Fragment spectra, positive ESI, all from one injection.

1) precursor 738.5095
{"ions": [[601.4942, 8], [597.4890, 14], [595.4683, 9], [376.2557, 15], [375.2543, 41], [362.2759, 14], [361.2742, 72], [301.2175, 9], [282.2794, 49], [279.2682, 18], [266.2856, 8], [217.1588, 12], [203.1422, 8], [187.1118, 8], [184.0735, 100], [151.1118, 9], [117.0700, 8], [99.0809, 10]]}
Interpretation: Composition C41H73NO8P+; not identified further. RT = 9.8 min.
Peak assignments: 99.0809 C6H11O+; 117.0700 C9H9+; 151.1118 C10H15O+; 187.1118 C13H15O+; 203.1422 C14H19O+; 217.1588 C15H21O+; 266.2856 C18H36N+; 279.2682 C19H35O+; 282.2794 C18H36NO+; 301.2175 C20H29O2+; 361.2742 C23H37O3+; 375.2543 C23H35O4+; 597.4890 C39H65O4+; 601.4942 C35H70O5P+

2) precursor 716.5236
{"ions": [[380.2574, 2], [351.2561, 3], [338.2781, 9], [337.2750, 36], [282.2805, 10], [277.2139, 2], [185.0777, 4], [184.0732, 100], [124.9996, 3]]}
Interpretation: Composition C39H75NO8P+; not identified further. RT = 9.9 min.
Peak assignments: 282.2805 C18H36NO+; 337.2750 C21H37O3+

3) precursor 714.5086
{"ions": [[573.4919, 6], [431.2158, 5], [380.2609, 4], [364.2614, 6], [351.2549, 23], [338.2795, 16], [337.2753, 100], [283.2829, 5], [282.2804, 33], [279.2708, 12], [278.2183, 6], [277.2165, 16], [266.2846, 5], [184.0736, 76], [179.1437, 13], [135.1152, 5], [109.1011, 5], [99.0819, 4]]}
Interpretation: Composition C39H73NO8P+; not identified further. RT = 9.8 min.
Peak assignments: 109.1011 C8H13+; 179.1437 C12H19O+; 266.2846 C18H36N+; 277.2165 C18H29O2+; 282.2804 C18H36NO+; 337.2753 C21H37O3+; 351.2549 C21H35O4+; 380.2609 C25H34NO2+; 573.4919 C37H65O4+

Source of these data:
Source given for the study: food metagenome
Acquired on: maXis
Material: bovine Marchigiana
Method: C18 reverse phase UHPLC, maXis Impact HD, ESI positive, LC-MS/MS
Extract: ethanol-water (19:1)
Project: GFOP - Food - Italy - Italy plate1
